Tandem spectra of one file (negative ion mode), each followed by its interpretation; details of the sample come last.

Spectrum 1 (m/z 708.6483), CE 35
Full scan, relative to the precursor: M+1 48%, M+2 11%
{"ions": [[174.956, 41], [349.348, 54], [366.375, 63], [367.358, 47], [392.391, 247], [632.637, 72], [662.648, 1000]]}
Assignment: Fragment formulas: 662.648 C43H84NO3-, 632.637 C42H82NO2-, 392.391 C26H50NO-, 366.375 C24H48NO-. Ion C44H86NO5-, likely [M+HCOO]- of C43H85NO3; structure open. Estimated probability 0.99. tR 635 s.

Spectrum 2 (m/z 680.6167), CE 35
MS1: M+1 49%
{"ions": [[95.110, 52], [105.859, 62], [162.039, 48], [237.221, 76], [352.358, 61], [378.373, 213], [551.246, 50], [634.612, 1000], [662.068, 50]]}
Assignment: Assigned ions: 634.612 C41H80NO3-, 378.373 C25H48NO-, 352.358 C23H46NO-, 237.221 C16H29O-, 162.039 C5H8NO5-. Composition C42H82NO5-; not identified further. Likely class: Sphingolipids. Estimated probability 1.00. tR 617 s.

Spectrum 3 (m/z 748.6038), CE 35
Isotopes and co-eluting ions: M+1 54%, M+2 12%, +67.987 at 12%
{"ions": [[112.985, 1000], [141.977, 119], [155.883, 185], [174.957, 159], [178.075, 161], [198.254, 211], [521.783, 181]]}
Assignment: Composition C43H83NNaO7-; not identified further. Another ion of the same compound would help confirm this. Estimated probability 0.98. tR 615 s.

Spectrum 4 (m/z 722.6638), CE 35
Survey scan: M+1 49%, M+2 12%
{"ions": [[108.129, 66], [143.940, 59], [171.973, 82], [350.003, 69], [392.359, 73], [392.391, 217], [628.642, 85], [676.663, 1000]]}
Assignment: Peaks explained: 676.663 C44H86NO3-, 392.391 C26H50NO-. Ion C45H88NO5-, likely [M+HCOO]- of C44H87NO3; structure open. Estimated probability 0.94. tR 655 s.

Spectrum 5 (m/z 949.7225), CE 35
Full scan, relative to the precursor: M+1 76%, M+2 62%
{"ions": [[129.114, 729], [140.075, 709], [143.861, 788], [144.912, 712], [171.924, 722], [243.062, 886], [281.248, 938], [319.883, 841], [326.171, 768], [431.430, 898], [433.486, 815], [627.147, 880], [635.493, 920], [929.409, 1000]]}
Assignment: No annotation. tR 628 s.

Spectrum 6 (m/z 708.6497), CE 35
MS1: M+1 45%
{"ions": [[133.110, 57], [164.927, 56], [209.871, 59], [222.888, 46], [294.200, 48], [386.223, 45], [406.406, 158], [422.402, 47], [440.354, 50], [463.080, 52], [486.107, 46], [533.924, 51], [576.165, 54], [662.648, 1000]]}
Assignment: Fragment formulas: 662.648 C43H84NO3-, 422.402 C27H52NO2-, 406.406 C27H52NO-. Ion C44H86NO5-, likely [M+HCOO]- of C43H85NO3; structure open. Estimated probability 0.94. tR 646 s.

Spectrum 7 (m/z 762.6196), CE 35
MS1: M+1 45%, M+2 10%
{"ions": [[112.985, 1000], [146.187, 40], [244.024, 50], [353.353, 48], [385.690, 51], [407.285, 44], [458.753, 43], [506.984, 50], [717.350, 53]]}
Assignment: Composition C44H85NNaO7-; not identified further. Another ion of the same compound would help confirm this. Estimated probability 0.92. tR 631 s.

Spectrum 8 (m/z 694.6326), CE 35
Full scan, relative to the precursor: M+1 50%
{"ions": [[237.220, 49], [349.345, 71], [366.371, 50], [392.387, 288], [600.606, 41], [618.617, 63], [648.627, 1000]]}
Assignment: Fragments: 648.627 C42H82NO3-, 392.387 C26H50NO-, 349.345 C24H45O-. Composition C43H84NO5-; not identified further. Estimated probability 1.00. tR 634 s.

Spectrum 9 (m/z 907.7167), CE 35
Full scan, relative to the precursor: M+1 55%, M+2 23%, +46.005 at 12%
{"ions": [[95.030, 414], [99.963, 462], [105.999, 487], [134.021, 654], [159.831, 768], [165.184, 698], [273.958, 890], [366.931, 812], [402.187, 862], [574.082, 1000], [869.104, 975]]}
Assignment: Unassigned. tR 629 s.

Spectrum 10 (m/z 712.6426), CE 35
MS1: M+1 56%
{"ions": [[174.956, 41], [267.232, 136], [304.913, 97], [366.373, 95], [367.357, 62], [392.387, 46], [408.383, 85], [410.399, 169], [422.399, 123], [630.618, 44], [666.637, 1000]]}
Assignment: Peaks explained: 666.637 C42H84NO4-, 410.399 C26H52NO2-, 267.232 C17H31O2-. Composition C43H86NO6-; not identified further. Likely class: Sphingolipids. Estimated probability 1.00. tR 607 s.

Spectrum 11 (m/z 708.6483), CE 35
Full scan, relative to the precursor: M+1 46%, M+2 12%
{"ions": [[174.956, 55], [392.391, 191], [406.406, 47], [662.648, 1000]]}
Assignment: Main product ions: 662.648 C43H84NO3-, 406.406 C27H52NO-, 392.391 C26H50NO-. Ion C44H86NO5-, likely [M+HCOO]- of C43H85NO3; structure open. Likely class: Sphingolipids. Estimated probability 0.97. tR 639 s.

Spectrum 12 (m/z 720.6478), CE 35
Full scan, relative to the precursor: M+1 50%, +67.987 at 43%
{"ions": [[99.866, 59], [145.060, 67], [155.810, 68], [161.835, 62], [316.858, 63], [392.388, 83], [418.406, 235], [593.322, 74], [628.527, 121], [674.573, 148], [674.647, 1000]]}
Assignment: Fragment formulas: 674.647 C44H84NO3-, 418.406 C28H52NO-, 392.388 C26H50NO-. [M+HCOO]- of Cer 44:2;O2, C44H85NO3. Estimated probability 0.90. tR 629 s.

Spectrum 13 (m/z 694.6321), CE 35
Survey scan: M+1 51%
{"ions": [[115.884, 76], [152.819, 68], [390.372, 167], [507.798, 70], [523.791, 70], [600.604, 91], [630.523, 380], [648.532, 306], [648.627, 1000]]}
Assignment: Main product ions: 648.627 C42H82NO3-, 600.604 C41H78NO-, 390.372 C26H48NO-. Composition C43H84NO5-; not identified further. Likely class: Sphingolipids. Estimated probability 0.99. tR 609 s.

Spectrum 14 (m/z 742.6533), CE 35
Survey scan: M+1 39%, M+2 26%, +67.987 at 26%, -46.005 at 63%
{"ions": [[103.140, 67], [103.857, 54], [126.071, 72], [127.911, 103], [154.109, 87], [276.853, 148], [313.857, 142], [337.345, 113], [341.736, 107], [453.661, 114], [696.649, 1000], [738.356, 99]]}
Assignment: Fragment formulas: 696.649 C43H86NO5-, 337.345 C23H45O-. Composition C44H88NO7-; not identified further. Estimated probability 0.90. tR 609 s.

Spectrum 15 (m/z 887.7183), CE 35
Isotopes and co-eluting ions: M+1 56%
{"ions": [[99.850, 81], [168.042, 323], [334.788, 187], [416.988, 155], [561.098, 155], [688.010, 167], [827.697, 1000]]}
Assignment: Fragment formulas: 827.697 C48H96N2O6P-, 168.042 C4H11NO4P-. sphingomyelin; SM 44:1;O2; C49H99N2O6P; [M+HCOO]-. tR 617 s.

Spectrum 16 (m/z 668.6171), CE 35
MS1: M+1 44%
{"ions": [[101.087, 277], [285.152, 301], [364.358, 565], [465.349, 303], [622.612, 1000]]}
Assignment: Peaks explained: 622.612 C40H80NO3-, 364.358 C24H46NO-. Composition C41H82NO5-; not identified further. Estimated probability 0.91. tR 612 s.

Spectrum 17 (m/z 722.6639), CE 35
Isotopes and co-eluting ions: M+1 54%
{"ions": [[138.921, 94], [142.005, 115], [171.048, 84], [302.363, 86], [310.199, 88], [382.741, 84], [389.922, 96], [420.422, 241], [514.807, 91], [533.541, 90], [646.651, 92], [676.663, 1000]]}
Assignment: Fragment formulas: 676.663 C44H86NO3-, 646.651 C43H84NO2-, 420.422 C28H54NO-. Ion C45H88NO5-, likely [M+HCOO]- of C44H87NO3; structure open. Likely class: Sphingolipids. Estimated probability 0.93. tR 661 s.

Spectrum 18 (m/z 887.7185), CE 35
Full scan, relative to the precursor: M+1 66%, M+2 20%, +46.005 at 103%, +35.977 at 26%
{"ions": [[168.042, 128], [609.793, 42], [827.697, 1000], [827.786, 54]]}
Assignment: Peaks explained: 827.697 C48H96N2O6P-, 168.042 C4H11NO4P-. Lipid: SM 44:1;O2 (C49H99N2O6P, [M+HCOO]-). tR 610 s.

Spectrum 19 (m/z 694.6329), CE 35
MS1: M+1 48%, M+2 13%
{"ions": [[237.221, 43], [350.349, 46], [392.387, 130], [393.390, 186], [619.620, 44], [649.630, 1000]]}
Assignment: Fragment formulas: 392.387 C26H50NO-, 237.221 C16H29O-. Composition C43H84NO5-; not identified further. Likely class: Sphingolipids. Estimated probability 0.94. tR 630 s.

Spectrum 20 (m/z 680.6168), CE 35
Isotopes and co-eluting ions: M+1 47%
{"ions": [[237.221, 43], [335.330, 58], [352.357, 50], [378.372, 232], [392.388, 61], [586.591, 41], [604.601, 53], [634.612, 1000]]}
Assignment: Fragment formulas: 634.612 C41H80NO3-, 392.388 C26H50NO-, 378.372 C25H48NO-. Composition C42H82NO5-; not identified further. Estimated probability 1.00. tR 614 s.

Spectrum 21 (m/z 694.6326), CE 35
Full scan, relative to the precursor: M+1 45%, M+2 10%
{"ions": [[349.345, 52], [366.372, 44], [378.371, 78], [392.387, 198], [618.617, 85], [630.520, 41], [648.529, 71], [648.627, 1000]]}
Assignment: Peaks explained: 648.627 C42H82NO3-, 618.617 C41H80NO2-, 392.387 C26H50NO-, 378.371 C25H48NO-, 366.372 C24H48NO-, 349.345 C24H45O-. Composition C43H84NO5-; not identified further. Estimated probability 1.00. tR 622 s.

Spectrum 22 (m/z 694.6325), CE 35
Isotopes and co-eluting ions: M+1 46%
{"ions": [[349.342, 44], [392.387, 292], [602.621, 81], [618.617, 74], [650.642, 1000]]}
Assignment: Main product ions: 650.642 C42H84NO3-, 602.621 C41H80NO-, 392.387 C26H50NO-. Composition C43H84NO5-; not identified further. Likely class: Sphingolipids. Estimated probability 0.97. tR 637 s.

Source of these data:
Organism: Homo sapiens
Acquired on: Obitrap ID-X Tribrid
Run details: time: 2-10 days (fresh, pre-placement); clinical group: deceased body donor; decomposition stage: Fresh; method: HILIC, negative ESI, metabolomics; material: tibial bone
Data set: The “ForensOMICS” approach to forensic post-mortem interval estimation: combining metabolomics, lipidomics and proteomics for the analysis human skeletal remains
